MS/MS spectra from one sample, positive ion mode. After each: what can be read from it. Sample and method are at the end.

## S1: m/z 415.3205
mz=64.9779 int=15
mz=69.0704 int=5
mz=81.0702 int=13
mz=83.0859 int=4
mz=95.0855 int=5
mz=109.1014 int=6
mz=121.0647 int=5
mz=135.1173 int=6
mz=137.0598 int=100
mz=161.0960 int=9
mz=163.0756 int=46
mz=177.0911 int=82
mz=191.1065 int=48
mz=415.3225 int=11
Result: Composition C27H43O3+; not identified further. Likely class: Prenol lipids. Confidence 0.99. RT 8.0 min.
Fragment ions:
69.0704 = C5H9+
81.0702 = C6H9+
83.0859 = C6H11+
95.0855 = C7H11+
109.1014 = C8H13+
121.0647 = C8H9O+
135.1173 = C10H15+
137.0598 = C8H9O2+
161.0960 = C11H13O+
163.0756 = C10H11O2+
177.0911 = C11H13O2+
191.1065 = C12H15O2+
415.3225 = precursor
Possible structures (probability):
Cc1cc(O)cc2c1OC(C)(CCCC(C)CCCC(C)CCCC(C)C(=O)O)CC2 as [M+H-H2O]+ (0.24)
CC(C)=CCC(=O)C(C)CCCC(C)CCCC1(C)CCc2cc(O)cc(C)c2O1 as [M+H]+ (in silico) (0.04)
something else (0.72)

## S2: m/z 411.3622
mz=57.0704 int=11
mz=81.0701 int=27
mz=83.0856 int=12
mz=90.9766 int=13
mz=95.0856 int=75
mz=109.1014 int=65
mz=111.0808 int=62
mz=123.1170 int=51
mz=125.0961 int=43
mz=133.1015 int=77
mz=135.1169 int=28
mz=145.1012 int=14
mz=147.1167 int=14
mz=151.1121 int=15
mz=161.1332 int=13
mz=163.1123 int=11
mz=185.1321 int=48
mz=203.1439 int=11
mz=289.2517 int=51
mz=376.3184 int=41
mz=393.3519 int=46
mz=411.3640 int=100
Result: Composition C29H47O+; not identified further. Confidence 0.99. RT 7.7 min.
Fragment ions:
57.0704 = C4H9+
81.0701 = C6H9+
83.0856 = C6H11+
95.0856 = C7H11+
109.1014 = C8H13+
111.0808 = C7H11O+
123.1170 = C9H15+
125.0961 = C8H13O+
133.1015 = C10H13+
135.1169 = C10H15+
145.1012 = C11H13+
147.1167 = C11H15+
151.1121 = C10H15O+
161.1332 = C12H17+
163.1123 = C11H15O+
185.1321 = C14H17+
203.1439 = C14H19O+
289.2517 = C20H33O+
393.3519 = C29H45+ (H2O lost)
411.3640 = precursor

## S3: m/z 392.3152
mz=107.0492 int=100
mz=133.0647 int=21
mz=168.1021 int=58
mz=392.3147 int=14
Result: C24H42NO3+; most likely C24H41NO3 as [M+H]+. No structure assigned. Likely class: Benzene and substituted derivatives. Confidence 0.99. RT 6.9 min.
Fragment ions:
107.0492 = C7H7O+
133.0647 = C9H9O+
168.1021 = C9H14NO2+
392.3147 = precursor
Possible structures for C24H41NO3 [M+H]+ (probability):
CCCCCCCCCCCCCCC(=O)NC(CO)Cc1ccc(O)cc1 (in silico) (0.16)
something else (0.84)

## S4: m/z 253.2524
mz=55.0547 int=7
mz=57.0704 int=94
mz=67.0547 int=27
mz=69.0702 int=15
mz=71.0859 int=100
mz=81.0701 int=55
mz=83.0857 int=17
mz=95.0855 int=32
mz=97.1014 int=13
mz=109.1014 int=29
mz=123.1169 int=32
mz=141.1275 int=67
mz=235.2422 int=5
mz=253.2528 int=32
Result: Composition C17H33O+; not identified further. Likely class: Fatty Acyls. Confidence 1.00. RT 7.2 min.
Fragment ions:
55.0547 = C4H7+
57.0704 = C4H9+
67.0547 = C5H7+
69.0702 = C5H9+
71.0859 = C5H11+
81.0701 = C6H9+
83.0857 = C6H11+
95.0855 = C7H11+
97.1014 = C7H13+
109.1014 = C8H13+
123.1169 = C9H15+
141.1275 = C9H17O+
235.2422 = C17H31+ (H2O lost)
253.2528 = precursor

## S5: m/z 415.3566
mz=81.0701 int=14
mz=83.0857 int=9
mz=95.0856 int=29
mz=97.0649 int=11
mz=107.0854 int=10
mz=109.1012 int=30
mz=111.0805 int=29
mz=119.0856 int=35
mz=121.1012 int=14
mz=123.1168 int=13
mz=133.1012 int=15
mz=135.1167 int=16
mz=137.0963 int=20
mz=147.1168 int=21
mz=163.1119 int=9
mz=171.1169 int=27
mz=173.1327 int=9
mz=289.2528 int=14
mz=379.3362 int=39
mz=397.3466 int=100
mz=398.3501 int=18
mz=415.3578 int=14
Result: C28H47O2+; most likely C28H46O2 as [M+H]+. No structure assigned. Likely class: Steroids and steroid derivatives. Confidence 0.88. RT 7.4 min.
Fragment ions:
81.0701 = C6H9+
83.0857 = C6H11+
95.0856 = C7H11+
97.0649 = C6H9O+
107.0854 = C8H11+
109.1012 = C8H13+
111.0805 = C7H11O+
119.0856 = C9H11+
121.1012 = C9H13+
123.1168 = C9H15+
133.1012 = C10H13+
135.1167 = C10H15+
137.0963 = C9H13O+
147.1168 = C11H15+
163.1119 = C11H15O+
171.1169 = C13H15+
173.1327 = C13H17+
289.2528 = C20H33O+
379.3362 = C28H43+ (2 H2O lost)
397.3466 = C28H45O+ (H2O lost)
415.3578 = precursor

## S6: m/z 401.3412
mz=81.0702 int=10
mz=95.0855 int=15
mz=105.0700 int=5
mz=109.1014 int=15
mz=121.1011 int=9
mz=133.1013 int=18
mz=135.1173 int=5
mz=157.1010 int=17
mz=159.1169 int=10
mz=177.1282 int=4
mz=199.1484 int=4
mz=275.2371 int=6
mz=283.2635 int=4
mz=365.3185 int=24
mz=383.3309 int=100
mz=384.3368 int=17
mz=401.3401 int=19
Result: Composition C27H45O2+; not identified further. Likely class: Steroids and steroid derivatives. Confidence 1.00. RT 6.9 min.
Fragment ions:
81.0702 = C6H9+
95.0855 = C7H11+
105.0700 = C8H9+
109.1014 = C8H13+
121.1011 = C9H13+
133.1013 = C10H13+
135.1173 = C10H15+
157.1010 = C12H13+
159.1169 = C12H15+
177.1282 = C12H17O+
199.1484 = C15H19+
275.2371 = C19H31O+
283.2635 = C18H35O2+
383.3309 = C27H43O+ (H2O lost)
401.3401 = precursor

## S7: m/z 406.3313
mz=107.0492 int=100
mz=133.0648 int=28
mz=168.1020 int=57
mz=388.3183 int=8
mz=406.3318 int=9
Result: C25H44NO3+; most likely C25H43NO3 as [M+H]+. No structure assigned. Likely class: Benzene and substituted derivatives. Confidence 1.00. RT 7.3 min.
Fragment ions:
107.0492 = C7H7O+
133.0648 = C9H9O+
168.1020 = C9H14NO2+
406.3318 = precursor
Possible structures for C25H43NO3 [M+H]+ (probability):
CCCCCCCCCCCCCCCC(=O)NC(CO)Cc1ccc(O)cc1 (in silico) (0.17)
something else (0.83)

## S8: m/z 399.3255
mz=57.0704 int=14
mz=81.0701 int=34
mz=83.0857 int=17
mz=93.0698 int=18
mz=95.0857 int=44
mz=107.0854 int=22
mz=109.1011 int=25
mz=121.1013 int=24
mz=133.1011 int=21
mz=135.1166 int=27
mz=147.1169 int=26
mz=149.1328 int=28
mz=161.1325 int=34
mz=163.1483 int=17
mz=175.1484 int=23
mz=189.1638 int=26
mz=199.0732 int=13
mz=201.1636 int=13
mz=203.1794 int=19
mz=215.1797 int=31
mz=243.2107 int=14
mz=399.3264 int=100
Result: Level 3: related to the [M+H-2H2O]+ ion of ChenoDeoxyCholic acid, CC(CCC(=O)O)C1CCC2C3C(O)CC4CC(O)CCC4(C)C3CCC12C, with +C3H6 (+42.0470 Da). That gives C27H43O2+. The formula is firmer than the structure. RT 6.7 min.
Fragment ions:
81.0701 = C6H9+
83.0857 = C6H11+
93.0698 = C7H9+
95.0857 = C7H11+
107.0854 = C8H11+
109.1011 = C8H13+
121.1013 = C9H13+
133.1011 = C10H13+
135.1166 = C10H15+
147.1169 = C11H15+
149.1328 = C11H17+
161.1325 = C12H17+
163.1483 = C12H19+
175.1484 = C13H19+
189.1638 = C14H21+
201.1636 = C15H21+
203.1794 = C15H23+
215.1797 = C16H23+
243.2107 = C18H27+
399.3264 = precursor

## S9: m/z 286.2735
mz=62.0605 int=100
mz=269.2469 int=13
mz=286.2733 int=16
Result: Pentadecanoyl Ethanolamide, C17H35NO2, [M+H]+, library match (level 2). SMILES CCCCCCCCCCCCCCC(=O)NCCO In shorthand, NAE 15:0. Chain isomers are possible. Class: Organonitrogen compounds. RT 6.8 min.
Fragment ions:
62.0605 = C2H8NO+
269.2469 = C17H33O2+ (NH3 lost)
286.2733 = precursor

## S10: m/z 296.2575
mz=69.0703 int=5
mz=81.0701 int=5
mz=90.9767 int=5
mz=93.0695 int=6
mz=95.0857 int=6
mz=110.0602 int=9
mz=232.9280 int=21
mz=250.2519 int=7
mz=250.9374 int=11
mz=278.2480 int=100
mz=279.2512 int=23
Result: Composition C18H34NO2+; not identified further. Confidence 0.99. RT 6.7 min.
Fragment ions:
69.0703 = C5H9+
81.0701 = C6H9+
93.0695 = C7H9+
95.0857 = C7H11+
110.0602 = C6H8NO+
278.2480 = C18H32NO+ (H2O lost)

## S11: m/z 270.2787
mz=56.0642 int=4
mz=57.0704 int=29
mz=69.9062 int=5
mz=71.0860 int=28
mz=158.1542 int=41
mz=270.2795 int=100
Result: C17H36NO+; most likely C17H35NO as [M+H]+. No structure assigned. Confidence 0.97. RT 7.8 min.
Fragment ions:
57.0704 = C4H9+
71.0860 = C5H11+
158.1542 = C9H20NO+
270.2795 = precursor
Possible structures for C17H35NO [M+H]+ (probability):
N,N-bis(2-ethylhexyl)formamide, CCCCC(CC)CN(C=O)CC(CC)CCCC (0.28)
N,N-dioctylformamide, CCCCCCCCN(C=O)CCCCCCCC (0.06)
N-octylnonanamide, CCCCCCCCNC(=O)CCCCCCCC (0.04)
something else (0.62)

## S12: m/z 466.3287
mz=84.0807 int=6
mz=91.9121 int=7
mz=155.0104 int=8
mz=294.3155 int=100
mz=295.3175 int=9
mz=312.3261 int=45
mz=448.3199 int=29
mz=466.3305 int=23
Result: C23H49NO6P+; most likely C23H48NO6P as [M+H]+. No structure assigned. Likely class: Glycerophospholipids. Confidence 0.96. RT 7.0 min.
Fragment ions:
84.0807 = C5H10N+
155.0104 = C3H8O5P+
294.3155 = C20H40N+
312.3261 = C20H42NO+
448.3199 = C23H47NO5P+ (H2O lost)
466.3305 = precursor

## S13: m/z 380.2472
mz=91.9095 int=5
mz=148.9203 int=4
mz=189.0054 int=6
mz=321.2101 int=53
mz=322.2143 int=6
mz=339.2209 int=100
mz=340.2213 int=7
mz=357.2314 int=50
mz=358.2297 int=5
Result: Not annotated. RT 7.0 min.

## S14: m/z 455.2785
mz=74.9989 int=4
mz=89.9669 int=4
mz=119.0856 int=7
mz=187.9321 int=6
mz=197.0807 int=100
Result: No confident match or formula. RT 7.8 min.

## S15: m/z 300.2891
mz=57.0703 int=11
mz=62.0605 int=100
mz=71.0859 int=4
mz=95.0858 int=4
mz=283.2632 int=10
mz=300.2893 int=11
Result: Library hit: Palmitoylethanolamide; C18H37NO2; [M+H]+; C(CCCCCCC)CCCCCCCC(=O)NCCO. The spectrum does not place double bonds or branches. Belongs to Organic acids and derivatives / Carboximidic acids and derivatives. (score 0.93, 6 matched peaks). RT 7.2 min.
Fragment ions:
57.0703 = C4H9+
62.0605 = C2H8NO+
71.0859 = C5H11+
95.0858 = C7H11+
283.2632 = C18H35O2+ (NH3 lost)
300.2893 = precursor

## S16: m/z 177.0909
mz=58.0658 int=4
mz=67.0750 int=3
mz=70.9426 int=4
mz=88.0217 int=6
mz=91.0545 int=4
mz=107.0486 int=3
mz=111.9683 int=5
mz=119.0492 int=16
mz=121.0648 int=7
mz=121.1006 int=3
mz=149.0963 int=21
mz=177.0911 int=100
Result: Composition C11H13O2+; not identified further. Confidence 1.00. RT 7.1 min.
Fragment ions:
91.0545 = C7H7+ (C4H6O2 lost)
107.0486 = C7H7O+ (C4H6O lost)
119.0492 = C8H7O+ (C3H6O lost)
121.0648 = C8H9O+ (C3H4O lost)
121.1006 = C9H13+ (C2O2 lost)
149.0963 = C10H13O+ (CO lost)
177.0911 = precursor

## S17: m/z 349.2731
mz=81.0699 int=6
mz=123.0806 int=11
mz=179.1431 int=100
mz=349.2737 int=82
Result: Composition C22H37O3+; not identified further. Confidence 1.00. RT 7.0 min.
Fragment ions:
81.0699 = C6H9+
123.0806 = C8H11O+
179.1431 = C12H19O+
349.2737 = precursor

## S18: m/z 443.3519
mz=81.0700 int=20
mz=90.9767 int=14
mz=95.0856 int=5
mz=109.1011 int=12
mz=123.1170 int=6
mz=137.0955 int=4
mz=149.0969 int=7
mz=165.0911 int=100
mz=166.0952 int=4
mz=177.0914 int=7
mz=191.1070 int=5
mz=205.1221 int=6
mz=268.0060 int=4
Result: Composition C29H47O3+; not identified further. Likely class: Prenol lipids. Confidence 1.00. RT 7.1 min.
Fragment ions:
81.0700 = C6H9+
95.0856 = C7H11+
109.1011 = C8H13+
123.1170 = C9H15+
137.0955 = C9H13O+
149.0969 = C10H13O+
165.0911 = C10H13O2+
177.0914 = C11H13O2+
191.1070 = C12H15O2+
205.1221 = C13H17O2+
Possible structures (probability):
13'-carboxy-alpha-tocopherol, Cc1c(C)c2c(c(C)c1O)CCC(C)(CCCC(C)CCCC(C)CCCC(C)C(=O)O)O2 as [M+H-H2O]+ (0.09)
CC(C=O)=CCCC(C)CCCC(C)CCCC1(C)CCc2c(C)c(O)c(C)c(C)c2O1 as [M+H]+ (in silico) (0.03)
something else (0.88)

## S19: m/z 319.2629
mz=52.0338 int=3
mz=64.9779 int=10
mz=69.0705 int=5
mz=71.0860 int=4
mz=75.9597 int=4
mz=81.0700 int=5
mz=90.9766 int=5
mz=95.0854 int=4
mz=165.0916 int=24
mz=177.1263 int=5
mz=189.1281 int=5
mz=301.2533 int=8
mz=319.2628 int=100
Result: Composition C21H35O2+; not identified further. Confidence 0.99. RT 7.8 min.
Fragment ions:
69.0705 = C5H9+
71.0860 = C5H11+
81.0700 = C6H9+
95.0854 = C7H11+
165.0916 = C10H13O2+
189.1281 = C13H17O+
301.2533 = C21H33O+ (H2O lost)
319.2628 = precursor
Possible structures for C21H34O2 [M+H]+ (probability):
CCCCCCCCCCCCC1=C(C)C(=O)C(C)=C(C)C1=O (in silico) (0.08)
CCC(C)CCCC1(C)CCc2c(C)c(CO)c(C)c(C)c2O1 (0.07)
2,5,7,8-tetramethyl-2-octyl-3,4-dihydrochromen-6-ol, CCCCCCCCC1(C)CCc2c(C)c(O)c(C)c(C)c2O1 (0.04)
something else (0.81)

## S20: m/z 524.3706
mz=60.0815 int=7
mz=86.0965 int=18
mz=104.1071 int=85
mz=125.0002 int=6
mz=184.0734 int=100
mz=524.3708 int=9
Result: LPC 18:0, C26H54NO7P, [M+H]+; lysophosphatidylcholine by its class-specific fragments. RT 6.9 min.
Fragment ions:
60.0815 = C3H10N+
86.0965 = C5H12N+
104.1071 = C5H14NO+
125.0002 = C2H6O4P+
184.0734 = C5H15NO4P+
524.3708 = precursor

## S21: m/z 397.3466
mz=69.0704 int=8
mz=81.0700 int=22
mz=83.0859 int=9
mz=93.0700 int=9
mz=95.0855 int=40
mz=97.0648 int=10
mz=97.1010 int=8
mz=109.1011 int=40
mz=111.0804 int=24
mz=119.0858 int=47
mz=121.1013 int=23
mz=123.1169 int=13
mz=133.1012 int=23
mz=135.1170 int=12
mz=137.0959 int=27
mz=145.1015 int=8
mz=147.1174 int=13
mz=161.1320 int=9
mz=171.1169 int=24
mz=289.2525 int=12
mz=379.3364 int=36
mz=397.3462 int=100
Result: Composition C28H45O+; not identified further. Likely class: Steroids and steroid derivatives. Confidence 1.00. RT 7.3 min.
Fragment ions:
69.0704 = C5H9+
81.0700 = C6H9+
83.0859 = C6H11+
93.0700 = C7H9+
95.0855 = C7H11+
97.0648 = C6H9O+
97.1010 = C7H13+
109.1011 = C8H13+
111.0804 = C7H11O+
119.0858 = C9H11+
121.1013 = C9H13+
123.1169 = C9H15+
133.1012 = C10H13+
135.1170 = C10H15+
137.0959 = C9H13O+
145.1015 = C11H13+
147.1174 = C11H15+
161.1320 = C12H17+
171.1169 = C13H15+
289.2525 = C20H33O+
379.3364 = C28H43+ (H2O lost)
397.3462 = precursor

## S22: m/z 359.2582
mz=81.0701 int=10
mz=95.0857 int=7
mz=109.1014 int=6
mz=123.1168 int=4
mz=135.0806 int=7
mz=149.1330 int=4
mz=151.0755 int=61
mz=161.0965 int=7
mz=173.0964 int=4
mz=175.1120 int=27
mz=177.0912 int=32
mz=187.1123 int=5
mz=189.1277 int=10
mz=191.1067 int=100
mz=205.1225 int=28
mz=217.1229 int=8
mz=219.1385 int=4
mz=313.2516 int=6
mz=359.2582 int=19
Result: Composition C23H35O3+; not identified further. Confidence 1.00. RT 6.8 min.
Fragment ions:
81.0701 = C6H9+
95.0857 = C7H11+
109.1014 = C8H13+
123.1168 = C9H15+
135.0806 = C9H11O+
149.1330 = C11H17+
151.0755 = C9H11O2+
161.0965 = C11H13O+
173.0964 = C12H13O+
175.1120 = C12H15O+
177.0912 = C11H13O2+
187.1123 = C13H15O+
189.1277 = C13H17O+
191.1067 = C12H15O2+
205.1225 = C13H17O2+
217.1229 = C14H17O2+
219.1385 = C14H19O2+
313.2516 = C22H33O+ (CH2O2 lost)
359.2582 = precursor

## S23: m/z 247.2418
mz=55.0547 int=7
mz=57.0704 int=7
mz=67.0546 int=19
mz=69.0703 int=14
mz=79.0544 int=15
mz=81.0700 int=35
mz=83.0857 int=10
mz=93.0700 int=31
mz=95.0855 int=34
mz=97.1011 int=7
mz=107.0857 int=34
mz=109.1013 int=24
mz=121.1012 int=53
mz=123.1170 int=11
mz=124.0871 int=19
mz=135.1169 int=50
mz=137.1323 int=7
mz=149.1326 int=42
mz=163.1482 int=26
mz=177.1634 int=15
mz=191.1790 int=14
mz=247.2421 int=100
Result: Composition C18H31+; not identified further. Confidence 1.00. RT 7.0 min.
Fragment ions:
55.0547 = C4H7+
57.0704 = C4H9+
67.0546 = C5H7+
69.0703 = C5H9+
79.0544 = C6H7+
81.0700 = C6H9+
83.0857 = C6H11+
93.0700 = C7H9+
95.0855 = C7H11+
97.1011 = C7H13+
107.0857 = C8H11+
109.1013 = C8H13+
121.1012 = C9H13+
123.1170 = C9H15+
135.1169 = C10H15+
137.1323 = C10H17+
149.1326 = C11H17+ (C7H14 lost)
163.1482 = C12H19+ (C6H12 lost)
177.1634 = C13H21+ (C5H10 lost)
191.1790 = C14H23+ (C4H8 lost)
247.2421 = precursor

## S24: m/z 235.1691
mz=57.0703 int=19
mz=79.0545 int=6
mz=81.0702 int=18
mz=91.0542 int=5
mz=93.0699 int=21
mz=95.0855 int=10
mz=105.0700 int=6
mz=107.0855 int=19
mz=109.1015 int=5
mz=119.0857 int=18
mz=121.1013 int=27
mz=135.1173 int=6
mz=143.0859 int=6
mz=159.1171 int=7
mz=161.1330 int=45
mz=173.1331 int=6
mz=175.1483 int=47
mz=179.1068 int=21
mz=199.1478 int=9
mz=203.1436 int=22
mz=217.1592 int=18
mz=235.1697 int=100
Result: Composition C15H23O2+; not identified further. Confidence 1.00. RT 6.7 min.
Fragment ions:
57.0703 = C4H9+
79.0545 = C6H7+
81.0702 = C6H9+
91.0542 = C7H7+
93.0699 = C7H9+
95.0855 = C7H11+
105.0700 = C8H9+
107.0855 = C8H11+
109.1015 = C8H13+
119.0857 = C9H11+
121.1013 = C9H13+
135.1173 = C10H15+
159.1171 = C12H15+ (C3H8O2 lost)
161.1330 = C12H17+ (C3H6O2 lost)
173.1331 = C13H17+ (C2H6O2 lost)
175.1483 = C13H19+ (C2H4O2 lost)
179.1068 = C11H15O2+ (C4H8 lost)
199.1478 = C15H19+ (2 H2O lost)
203.1436 = C14H19O+ (CH4O lost)
217.1592 = C15H21O+ (H2O lost)
235.1697 = precursor

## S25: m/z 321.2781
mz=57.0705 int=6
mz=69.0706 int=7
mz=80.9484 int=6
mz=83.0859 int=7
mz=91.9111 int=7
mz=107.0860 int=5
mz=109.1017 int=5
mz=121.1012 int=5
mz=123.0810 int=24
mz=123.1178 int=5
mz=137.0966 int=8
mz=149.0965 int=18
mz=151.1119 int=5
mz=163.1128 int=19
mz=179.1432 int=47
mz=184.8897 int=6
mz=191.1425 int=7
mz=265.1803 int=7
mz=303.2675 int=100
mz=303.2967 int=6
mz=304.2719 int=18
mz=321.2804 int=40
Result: C21H37O2+; most likely C21H36O2 as [M+H]+. No structure assigned. Confidence 0.83. RT 7.4 min.
Fragment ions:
57.0705 = C4H9+
69.0706 = C5H9+
83.0859 = C6H11+
107.0860 = C8H11+
109.1017 = C8H13+
121.1012 = C9H13+
123.0810 = C8H11O+
123.1178 = C9H15+
137.0966 = C9H13O+
149.0965 = C10H13O+
151.1119 = C10H15O+
163.1128 = C11H15O+
179.1432 = C12H19O+
191.1425 = C13H19O+
303.2675 = C21H35O+ (H2O lost)
321.2804 = precursor

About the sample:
Organism: Rattus norvegicus
Acquired on: Q Exactive
Preparation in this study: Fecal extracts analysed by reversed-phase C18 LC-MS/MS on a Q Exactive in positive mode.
Material: feces
Setting: normal light-dark cycle
Treatment: control diet
Dataset: ONR Primary - Rat - fecal
Keywords: ONR, Stool, metabolomics, sleep, GNPS
